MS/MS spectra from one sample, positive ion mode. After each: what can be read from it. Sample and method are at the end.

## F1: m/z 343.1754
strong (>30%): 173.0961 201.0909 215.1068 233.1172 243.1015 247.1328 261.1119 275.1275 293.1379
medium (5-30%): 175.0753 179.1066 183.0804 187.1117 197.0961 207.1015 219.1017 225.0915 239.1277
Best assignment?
Likely formula C17H26O7 ([M+H]+, ion C17H27O7+). Confidence 0.97. It comes off at 6.8 min.
Peak assignments: 293.1379 = C16H21O5+ (CH6O2 lost) | 275.1275 = C16H19O4+ (CH8O3 lost) | 261.1119 = C15H17O4+ (C2H10O3 lost) | 247.1328 = C15H19O3+ (C2H8O4 lost) | 243.1015 = C15H15O3+ (C2H12O4 lost) | 239.1277 = C13H19O4+ (C4H8O3 lost) | 233.1172 = C14H17O3+ (C3H10O4 lost) | 225.0915 = C15H13O2+ (C2H14O5 lost) | 215.1068 = C14H15O2+ (C3H12O5 lost) | 207.1015 = C12H15O3+ (C5H12O4 lost) | 197.0961 = C14H13O+ (C3H14O6 lost) | 187.1117 = C13H15O+ (C4H12O6 lost) | 183.0804 = C13H11O+ (C4H16O6 lost) | 179.1066 = C11H15O2+ (C6H12O5 lost) | 175.0753 = C11H11O2+ (C6H16O5 lost) | 173.0961 = C12H13O+ (C5H14O6 lost)

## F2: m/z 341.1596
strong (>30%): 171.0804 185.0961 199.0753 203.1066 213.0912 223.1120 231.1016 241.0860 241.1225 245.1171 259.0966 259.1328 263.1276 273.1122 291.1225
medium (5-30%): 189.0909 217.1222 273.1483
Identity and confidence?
Likely formula C17H24O7 ([M+H]+, ion C17H25O7+). Confidence 0.93. It comes off at 6.8 min.
Peak assignments: 291.1225 = C16H19O5+ (CH6O2 lost) | 273.1122 = C16H17O4+ (CH8O3 lost) | 263.1276 = C15H19O4+ (C2H6O3 lost) | 259.1328 = C16H19O3+ (CH6O4 lost) | 259.0966 = C15H15O4+ (C2H10O3 lost) | 245.1171 = C15H17O3+ (C2H8O4 lost) | 241.1225 = C16H17O2+ (CH8O5 lost) | 241.0860 = C15H13O3+ (C2H12O4 lost) | 231.1016 = C14H15O3+ (C3H10O4 lost) | 223.1120 = C16H15O+ (CH10O6 lost) | 217.1222 = C14H17O2+ (C3H8O5 lost) | 213.0912 = C14H13O2+ (C3H12O5 lost) | 203.1066 = C13H15O2+ (C4H10O5 lost) | 189.0909 = C12H13O2+ (C5H12O5 lost) | 185.0961 = C13H13O+ (C4H12O6 lost) | 171.0804 = C12H11O+ (C5H14O6 lost)

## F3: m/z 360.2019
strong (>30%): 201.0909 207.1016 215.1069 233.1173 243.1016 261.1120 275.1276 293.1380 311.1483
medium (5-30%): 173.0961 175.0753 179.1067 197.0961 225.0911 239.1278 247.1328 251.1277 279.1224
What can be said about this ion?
Likely formula C17H26O7 ([M+NH4]+, ion C17H30NO7+). Confidence 0.98. It comes off at 6.8 min.
Peak assignments: 311.1483 = C16H23O6+ (CH7NO lost) | 293.1380 = C16H21O5+ (CH9NO2 lost) | 279.1224 = C15H19O5+ (C2H11NO2 lost) | 275.1276 = C16H19O4+ (CH11NO3 lost) | 261.1120 = C15H17O4+ (C2H13NO3 lost) | 251.1277 = C14H19O4+ (C3H11NO3 lost) | 247.1328 = C15H19O3+ (C2H11NO4 lost) | 243.1016 = C15H15O3+ (C2H15NO4 lost) | 239.1278 = C13H19O4+ (C4H11NO3 lost) | 233.1173 = C14H17O3+ (C3H13NO4 lost) | 215.1069 = C14H15O2+ (C3H15NO5 lost) | 197.0961 = C14H13O+ (C3H17NO6 lost) | 179.1067 = C11H15O2+ (C6H15NO5 lost) | 175.0753 = C11H11O2+ (C6H19NO5 lost) | 173.0961 = C12H13O+ (C5H17NO6 lost)

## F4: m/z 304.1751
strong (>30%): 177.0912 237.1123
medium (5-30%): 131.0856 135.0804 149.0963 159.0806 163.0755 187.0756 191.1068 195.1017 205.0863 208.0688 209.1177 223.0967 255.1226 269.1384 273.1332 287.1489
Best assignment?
Likely formula C14H22O6 ([M+NH4]+, ion C14H26NO6+). Confidence 0.95. It comes off at 6.8 min.
Peak assignments: 287.1489 = C14H23O6+ (NH3 lost) | 273.1332 = C13H21O6+ (CH5N lost) | 269.1384 = C14H21O5+ (H2O + NH3 lost) | 255.1226 = C13H19O5+ (CH7NO lost) | 237.1123 = C13H17O4+ (CH9NO2 lost) | 223.0967 = C12H15O4+ (C2H11NO2 lost) | 209.1177 = C12H17O3+ (C2H9NO3 lost) | 205.0863 = C12H13O3+ (C2H13NO3 lost) | 195.1017 = C11H15O3+ (C3H11NO3 lost) | 191.1068 = C12H15O2+ (C2H11NO4 lost) | 187.0756 = C12H11O2+ (C2H15NO4 lost) | 177.0912 = C11H13O2+ (C3H13NO4 lost) | 163.0755 = C10H11O2+ (C4H15NO4 lost) | 159.0806 = C11H11O+ (C3H15NO5 lost) | 149.0963 = C10H13O+ (C4H13NO5 lost) | 135.0804 = C9H11O+ (C5H15NO5 lost) | 131.0856 = C10H11+ (C4H15NO6 lost)

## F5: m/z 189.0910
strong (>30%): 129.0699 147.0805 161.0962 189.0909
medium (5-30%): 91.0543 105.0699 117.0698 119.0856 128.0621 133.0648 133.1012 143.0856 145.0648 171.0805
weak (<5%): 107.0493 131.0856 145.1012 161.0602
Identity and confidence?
The ion is C12H13O2+. Confidence 1.00. May be an in-source fragment of F2. It comes off at 6.9 min.
Peak assignments: 189.0909 = C12H13O2+ (precursor) | 171.0805 = C12H11O+ (H2O lost) | 161.0962 = C11H13O+ (CO lost) | 161.0602 = C10H9O2+ (C2H4 lost) | 147.0805 = C10H11O+ (C2H2O lost) | 145.0648 = C10H9O+ (C2H4O lost) | 143.0856 = C11H11+ (CH2O2 lost) | 133.1012 = C10H13+ (C2O2 lost) | 133.0648 = C9H9O+ (C3H4O lost) | 129.0699 = C10H9+ (C2H4O2 lost) | 128.0621 = C10H8+• | 119.0856 = C9H11+ (C3H2O2 lost) | 117.0698 = C9H9+ (C3H4O2 lost) | 105.0699 = C8H9+ (C4H4O2 lost) | 91.0543 = C7H7+ (C5H6O2 lost)

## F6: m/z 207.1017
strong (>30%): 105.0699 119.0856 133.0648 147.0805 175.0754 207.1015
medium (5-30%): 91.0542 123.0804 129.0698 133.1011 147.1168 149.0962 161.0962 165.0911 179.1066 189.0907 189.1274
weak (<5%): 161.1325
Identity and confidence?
The ion is C12H15O3+. Confidence 1.00. May be an in-source fragment of F1. It comes off at 6.9 min.
Peak assignments: 207.1015 = C12H15O3+ (precursor) | 189.0907 = C12H13O2+ (H2O lost) | 179.1066 = C11H15O2+ (CO lost) | 175.0754 = C11H11O2+ (CH4O lost) | 165.0911 = C10H13O2+ (C2H2O lost) | 161.0962 = C11H13O+ (CH2O2 lost) | 149.0962 = C10H13O+ (C2H2O2 lost) | 147.0805 = C10H11O+ (C2H4O2 lost) | 133.1011 = C10H13+ (C2H2O3 lost) | 133.0648 = C9H9O+ (C3H6O2 lost) | 129.0698 = C10H9+ (C2H6O3 lost) | 123.0804 = C8H11O+ (C4H4O2 lost) | 119.0856 = C9H11+ (C3H4O3 lost) | 105.0699 = C8H9+ (C4H6O3 lost) | 91.0542 = C7H7+ (C5H8O3 lost)

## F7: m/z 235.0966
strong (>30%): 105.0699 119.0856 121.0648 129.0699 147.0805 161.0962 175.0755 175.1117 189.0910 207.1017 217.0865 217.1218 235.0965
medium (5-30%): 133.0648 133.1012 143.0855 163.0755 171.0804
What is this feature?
The ion is C13H15O4+. Confidence 1.00. It comes off at 6.9 min.
Peak assignments: 235.0965 = C13H15O4+ (precursor) | 217.0865 = C13H13O3+ (H2O lost) | 207.1017 = C12H15O3+ (CO lost) | 189.0910 = C12H13O2+ (CH2O2 lost) | 175.0755 = C11H11O2+ (C2H4O2 lost) | 171.0804 = C12H11O+ (CH2O2 + H2O lost) | 163.0755 = C10H11O2+ (C3H4O2 lost) | 161.0962 = C11H13O+ (C2H2O3 lost) | 147.0805 = C10H11O+ (C3H4O3 lost) | 143.0855 = C11H11+ (C2H4O4 lost) | 133.1012 = C10H13+ (C3H2O4 lost) | 133.0648 = C9H9O+ (C4H6O3 lost) | 129.0699 = C10H9+ (C3H6O4 lost) | 121.0648 = C8H9O+ (C5H6O3 lost) | 119.0856 = C9H11+ (C4H4O4 lost) | 105.0699 = C8H9+ (C5H6O4 lost)

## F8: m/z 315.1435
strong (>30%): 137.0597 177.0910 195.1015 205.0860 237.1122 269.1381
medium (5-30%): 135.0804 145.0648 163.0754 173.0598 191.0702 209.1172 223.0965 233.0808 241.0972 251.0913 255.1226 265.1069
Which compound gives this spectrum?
Formula C15H22O7 ([M+H]+), rings plus double bonds: 5. No structure assigned. It comes off at 6.9 min.
Peak assignments: 269.1381 = C14H21O5+ (CH2O2 lost) | 265.1069 = C14H17O5+ (CH6O2 lost) | 255.1226 = C13H19O5+ (C2H4O2 lost) | 251.0913 = C13H15O5+ (C2H8O2 lost) | 237.1122 = C13H17O4+ (C2H6O3 lost) | 233.0808 = C13H13O4+ (C2H10O3 lost) | 223.0965 = C12H15O4+ (C3H8O3 lost) | 209.1172 = C12H17O3+ (C3H6O4 lost) | 205.0860 = C12H13O3+ (C3H10O4 lost) | 195.1015 = C11H15O3+ (C4H8O4 lost) | 177.0910 = C11H13O2+ (C4H10O5 lost) | 173.0598 = C11H9O2+ (C4H14O5 lost) | 163.0754 = C10H11O2+ (C5H12O5 lost) | 145.0648 = C10H9O+ (C5H14O6 lost) | 137.0597 = C8H9O2+ (C7H14O5 lost) | 135.0804 = C9H11O+ (C6H12O6 lost)

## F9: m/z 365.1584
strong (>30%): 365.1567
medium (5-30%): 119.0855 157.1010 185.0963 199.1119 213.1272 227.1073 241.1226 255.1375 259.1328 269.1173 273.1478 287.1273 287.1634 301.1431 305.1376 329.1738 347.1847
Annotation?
Likely formula C17H26O7 ([M+Na]+, ion C17H26NaO7+). This ion alone may not settle the call. Confidence 0.91. It comes off at 6.9 min.
Peak assignments: 365.1567 = C17H26NaO7+ (precursor) | 305.1376 = C17H21O5+ (H5NaO2 lost) | 287.1273 = C17H19O4+ (H7NaO3 lost) | 273.1478 = C17H21O3+ (H5NaO4 lost) | 269.1173 = C17H17O3+ (H9NaO4 lost) | 259.1328 = C16H19O3+ (CH7NaO4 lost) | 241.1226 = C16H17O2+ (CH9NaO5 lost) | 227.1073 = C15H15O2+ (C2H11NaO5 lost) | 213.1272 = C15H17O+ (C2H9NaO6 lost) | 199.1119 = C14H15O+ (C3H11NaO6 lost) | 185.0963 = C13H13O+ (C4H13NaO6 lost) | 157.1010 = C12H13+ | 119.0855 = C9H11+

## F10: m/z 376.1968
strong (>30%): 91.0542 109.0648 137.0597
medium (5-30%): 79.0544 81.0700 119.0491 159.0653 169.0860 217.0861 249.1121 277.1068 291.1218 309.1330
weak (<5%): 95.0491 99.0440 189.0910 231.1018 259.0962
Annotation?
Tentative composition C17H30NO8+. Confidence 0.79. It comes off at 7.0 min.
Peak assignments: 309.1330 = C16H21O6+ (CH9NO2 lost) | 291.1218 = C16H19O5+ (CH11NO3 lost) | 277.1068 = C15H17O5+ (C2H13NO3 lost) | 259.0962 = C15H15O4+ (C2H15NO4 lost) | 249.1121 = C14H17O4+ (C3H13NO4 lost) | 231.1018 = C14H15O3+ (C3H15NO5 lost) | 189.0910 = C12H13O2+ (C5H17NO6 lost) | 169.0860 = C9H13O3+ | 159.0653 = C7H11O4+ | 137.0597 = C8H9O2+ | 119.0491 = C8H7O+ | 109.0648 = C7H9O+ | 91.0542 = C7H7+ | 81.0700 = C6H9+ | 79.0544 = C6H7+

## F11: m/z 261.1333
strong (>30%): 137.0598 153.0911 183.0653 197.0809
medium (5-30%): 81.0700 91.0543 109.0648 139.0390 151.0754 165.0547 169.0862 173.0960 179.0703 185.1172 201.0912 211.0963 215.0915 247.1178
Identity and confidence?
Likely formula C12H20O6 ([M+H]+, ion C12H21O6+). Confidence 0.98. It comes off at 7.0 min.
Peak assignments: 247.1178 = C11H19O6+ (CH2 lost) | 215.0915 = C10H15O5+ (C2H6O lost) | 211.0963 = C11H15O4+ (CH6O2 lost) | 197.0809 = C10H13O4+ (C2H8O2 lost) | 185.1172 = C10H17O3+ (C2H4O3 lost) | 183.0653 = C9H11O4+ (C3H10O2 lost) | 179.0703 = C10H11O3+ (C2H10O3 lost) | 169.0862 = C9H13O3+ (C3H8O3 lost) | 165.0547 = C9H9O3+ (C3H12O3 lost) | 153.0911 = C9H13O2+ (C3H8O4 lost) | 151.0754 = C9H11O2+ (C3H10O4 lost) | 139.0390 = C7H7O3+ (C5H14O3 lost) | 137.0598 = C8H9O2+ (C4H12O4 lost) | 109.0648 = C7H9O+ (C5H12O5 lost) | 91.0543 = C7H7+ (C5H14O6 lost) | 81.0700 = C6H9+ (C6H12O6 lost)

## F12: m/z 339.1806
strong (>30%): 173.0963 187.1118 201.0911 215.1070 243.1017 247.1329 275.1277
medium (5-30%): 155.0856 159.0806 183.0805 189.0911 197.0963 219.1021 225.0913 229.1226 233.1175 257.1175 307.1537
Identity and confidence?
Likely formula C18H26O6 ([M+H]+, ion C18H27O6+). Confidence 0.91. It comes off at 7.1 min.
Peak assignments: 307.1537 = C17H23O5+ (CH4O lost) | 275.1277 = C16H19O4+ (C2H8O2 lost) | 257.1175 = C16H17O3+ (C2H10O3 lost) | 247.1329 = C15H19O3+ (C3H8O3 lost) | 243.1017 = C15H15O3+ (C3H12O3 lost) | 233.1175 = C14H17O3+ (C4H10O3 lost) | 229.1226 = C15H17O2+ (C3H10O4 lost) | 225.0913 = C15H13O2+ (C3H14O4 lost) | 219.1021 = C13H15O3+ (C5H12O3 lost) | 189.0911 = C12H13O2+ (C6H14O4 lost) | 187.1118 = C13H15O+ (C5H12O5 lost) | 183.0805 = C13H11O+ (C5H16O5 lost) | 173.0963 = C12H13O+ (C6H14O5 lost) | 159.0806 = C11H11O+ (C7H16O5 lost) | 155.0856 = C12H11+ (C6H16O6 lost)

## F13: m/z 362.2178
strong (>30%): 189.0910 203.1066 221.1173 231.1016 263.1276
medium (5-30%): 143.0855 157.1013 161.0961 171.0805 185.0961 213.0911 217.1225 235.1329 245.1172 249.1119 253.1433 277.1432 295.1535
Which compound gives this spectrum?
Likely formula C17H28O7 ([M+NH4]+, ion C17H32NO7+). Confidence 0.97. It comes off at 7.2 min.
Peak assignments: 295.1535 = C16H23O5+ (CH9NO2 lost) | 277.1432 = C16H21O4+ (CH11NO3 lost) | 263.1276 = C15H19O4+ (C2H13NO3 lost) | 253.1433 = C14H21O4+ (C3H11NO3 lost) | 249.1119 = C14H17O4+ (C3H15NO3 lost) | 245.1172 = C15H17O3+ (C2H15NO4 lost) | 235.1329 = C14H19O3+ (C3H13NO4 lost) | 231.1016 = C14H15O3+ (C3H17NO4 lost) | 217.1225 = C14H17O2+ (C3H15NO5 lost) | 189.0910 = C12H13O2+ (C5H19NO5 lost) | 185.0961 = C13H13O+ (C4H19NO6 lost) | 171.0805 = C12H11O+ (C5H21NO6 lost) | 161.0961 = C11H13O+ | 157.1013 = C12H13+ | 143.0855 = C11H11+

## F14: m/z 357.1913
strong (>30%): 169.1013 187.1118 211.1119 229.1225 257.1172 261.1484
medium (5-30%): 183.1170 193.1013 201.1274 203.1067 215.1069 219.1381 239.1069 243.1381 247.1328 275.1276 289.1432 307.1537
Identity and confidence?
Likely formula C18H28O7 ([M+H]+, ion C18H29O7+). Confidence 0.99. It comes off at 7.2 min.
Peak assignments: 307.1537 = C17H23O5+ (CH6O2 lost) | 289.1432 = C17H21O4+ (CH8O3 lost) | 275.1276 = C16H19O4+ (C2H10O3 lost) | 261.1484 = C16H21O3+ (C2H8O4 lost) | 257.1172 = C16H17O3+ (C2H12O4 lost) | 247.1328 = C15H19O3+ (C3H10O4 lost) | 243.1381 = C16H19O2+ (C2H10O5 lost) | 239.1069 = C16H15O2+ (C2H14O5 lost) | 229.1225 = C15H17O2+ (C3H12O5 lost) | 219.1381 = C14H19O2+ (C4H10O5 lost) | 211.1119 = C15H15O+ (C3H14O6 lost) | 193.1013 = C15H13+ (C3H16O7 lost) | 187.1118 = C13H15O+ (C5H14O6 lost) | 183.1170 = C14H15+ (C4H14O7 lost) | 169.1013 = C13H13+ (C5H16O7 lost)

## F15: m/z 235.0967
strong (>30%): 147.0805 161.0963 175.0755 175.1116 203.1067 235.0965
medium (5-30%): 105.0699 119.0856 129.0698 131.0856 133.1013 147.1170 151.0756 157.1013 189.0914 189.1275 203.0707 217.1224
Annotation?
The ion is C13H15O4+. Confidence 1.00. It comes off at 7.3 min.
Peak assignments: 235.0965 = C13H15O4+ (precursor) | 203.0707 = C12H11O3+ (CH4O lost) | 189.0914 = C12H13O2+ (CH2O2 lost) | 175.0755 = C11H11O2+ (C2H4O2 lost) | 161.0963 = C11H13O+ (C2H2O3 lost) | 157.1013 = C12H13+ (CH2O4 lost) | 151.0756 = C9H11O2+ (C4H4O2 lost) | 147.1170 = C11H15+ (C2O4 lost) | 147.0805 = C10H11O+ (C3H4O3 lost) | 133.1013 = C10H13+ (C3H2O4 lost) | 131.0856 = C10H11+ (C3H4O4 lost) | 129.0698 = C10H9+ (C3H6O4 lost) | 119.0856 = C9H11+ (C4H4O4 lost) | 105.0699 = C8H9+ (C5H6O4 lost)

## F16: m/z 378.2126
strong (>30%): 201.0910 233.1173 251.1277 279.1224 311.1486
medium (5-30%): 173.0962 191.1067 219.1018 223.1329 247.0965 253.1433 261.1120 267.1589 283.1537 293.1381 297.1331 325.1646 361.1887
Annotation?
Likely formula C17H28O8 ([M+NH4]+, ion C17H32NO8+). Confidence 0.99. It comes off at 7.3 min.
Peak assignments: 325.1646 = C17H25O6+ (2 H2O + NH3 lost) | 311.1486 = C16H23O6+ (CH9NO2 lost) | 297.1331 = C15H21O6+ (C2H11NO2 lost) | 293.1381 = C16H21O5+ (CH11NO3 lost) | 283.1537 = C15H23O5+ (C2H9NO3 lost) | 279.1224 = C15H19O5+ (C2H13NO3 lost) | 267.1589 = C15H23O4+ (C2H9NO4 lost) | 261.1120 = C15H17O4+ (C2H15NO4 lost) | 253.1433 = C14H21O4+ (C3H11NO4 lost) | 251.1277 = C14H19O4+ (C3H13NO4 lost) | 247.0965 = C14H15O4+ (C3H17NO4 lost) | 233.1173 = C14H17O3+ (C3H15NO5 lost) | 201.0910 = C13H13O2+ (C4H19NO6 lost) | 191.1067 = C12H15O2+ (C5H17NO6 lost) | 173.0962 = C12H13O+

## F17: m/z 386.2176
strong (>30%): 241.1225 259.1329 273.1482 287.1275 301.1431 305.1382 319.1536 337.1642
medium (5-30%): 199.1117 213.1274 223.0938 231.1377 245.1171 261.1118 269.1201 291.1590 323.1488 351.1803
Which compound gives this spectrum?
Likely formula C19H28O7 ([M+NH4]+, ion C19H32NO7+). Confidence 1.00. It comes off at 7.3 min.
Peak assignments: 351.1803 = C19H27O6+ (H2O + NH3 lost) | 337.1642 = C18H25O6+ (CH7NO lost) | 323.1488 = C17H23O6+ (C2H9NO lost) | 319.1536 = C18H23O5+ (CH9NO2 lost) | 305.1382 = C17H21O5+ (C2H11NO2 lost) | 301.1431 = C18H21O4+ (CH11NO3 lost) | 291.1590 = C17H23O4+ (C2H9NO3 lost) | 287.1275 = C17H19O4+ (C2H13NO3 lost) | 273.1482 = C17H21O3+ (C2H11NO4 lost) | 259.1329 = C16H19O3+ (C3H13NO4 lost) | 241.1225 = C16H17O2+ (C3H15NO5 lost) | 199.1117 = C14H15O+ (C5H17NO6 lost)

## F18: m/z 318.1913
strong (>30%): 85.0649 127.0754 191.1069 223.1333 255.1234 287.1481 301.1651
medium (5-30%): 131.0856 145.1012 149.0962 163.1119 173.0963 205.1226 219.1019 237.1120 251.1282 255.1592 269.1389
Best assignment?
Likely formula C15H24O6 ([M+NH4]+, ion C15H28NO6+). Confidence 0.99. It comes off at 7.4 min.
Peak assignments: 301.1651 = C15H25O6+ (NH3 lost) | 287.1481 = C14H23O6+ (CH5N lost) | 269.1389 = C14H21O5+ (CH7NO lost) | 255.1592 = C14H23O4+ (CH5NO2 lost) | 255.1234 = C13H19O5+ (C2H9NO lost) | 251.1282 = C14H19O4+ (CH9NO2 lost) | 237.1120 = C13H17O4+ (C2H11NO2 lost) | 223.1333 = C13H19O3+ (C2H9NO3 lost) | 219.1019 = C13H15O3+ (C2H13NO3 lost) | 205.1226 = C13H17O2+ (C2H11NO4 lost) | 191.1069 = C12H15O2+ (C3H13NO4 lost) | 173.0963 = C12H13O+ (C3H15NO5 lost) | 163.1119 = C11H15O+ (C4H13NO5 lost) | 149.0962 = C10H13O+ (C5H15NO5 lost) | 131.0856 = C10H11+ (C5H17NO6 lost) | 127.0754 = C7H11O2+ (C8H17NO4 lost) | 85.0649 = C5H9O+

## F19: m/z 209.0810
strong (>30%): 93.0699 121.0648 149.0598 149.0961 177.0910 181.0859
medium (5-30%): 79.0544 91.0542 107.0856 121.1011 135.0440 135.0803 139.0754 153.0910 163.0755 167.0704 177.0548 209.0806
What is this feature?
The ion is C11H13O4+. Confidence 1.00. It comes off at 7.4 min.
Peak assignments: 209.0806 = C11H13O4+ (precursor) | 181.0859 = C10H13O3+ (CO lost) | 177.0548 = C10H9O3+ (CH4O lost) | 167.0704 = C9H11O3+ (C2H2O lost) | 163.0755 = C10H11O2+ (CH2O2 lost) | 153.0910 = C9H13O2+ (C2O2 lost) | 149.0598 = C9H9O2+ (C2H4O2 lost) | 139.0754 = C8H11O2+ (C3H2O2 lost) | 135.0803 = C9H11O+ (C2H2O3 lost) | 135.0440 = C8H7O2+ (C3H6O2 lost) | 121.1011 = C9H13+ (C2O4 lost) | 121.0648 = C8H9O+ (C3H4O3 lost) | 107.0856 = C8H11+ (C3H2O4 lost) | 93.0699 = C7H9+ (C4H4O4 lost) | 91.0542 = C7H7+ (C4H6O4 lost) | 79.0544 = C6H7+ (C5H6O4 lost)

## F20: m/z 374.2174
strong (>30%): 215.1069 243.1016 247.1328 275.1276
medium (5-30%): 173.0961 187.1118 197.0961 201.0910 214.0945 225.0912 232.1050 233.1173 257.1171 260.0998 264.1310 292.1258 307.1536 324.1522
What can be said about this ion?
Likely formula C18H28O7 ([M+NH4]+, ion C18H32NO7+). Confidence 0.98. It comes off at 7.5 min.
Peak assignments: 307.1536 = C17H23O5+ (CH9NO2 lost) | 275.1276 = C16H19O4+ (C2H13NO3 lost) | 257.1171 = C16H17O3+ (C2H15NO4 lost) | 247.1328 = C15H19O3+ (C3H13NO4 lost) | 243.1016 = C15H15O3+ (C3H17NO4 lost) | 201.0910 = C13H13O2+ (C5H19NO5 lost) | 197.0961 = C14H13O+ (C4H19NO6 lost) | 187.1118 = C13H15O+ (C5H17NO6 lost) | 173.0961 = C12H13O+

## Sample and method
Source given for the study: environmental samples
Mass spectrometer: Q Exactive
Preparation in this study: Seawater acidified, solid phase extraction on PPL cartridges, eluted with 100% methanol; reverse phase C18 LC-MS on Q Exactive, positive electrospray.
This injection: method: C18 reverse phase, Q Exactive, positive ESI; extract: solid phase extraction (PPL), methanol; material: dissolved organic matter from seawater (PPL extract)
Dataset: Lab ETNP 2017 and 2018
Repository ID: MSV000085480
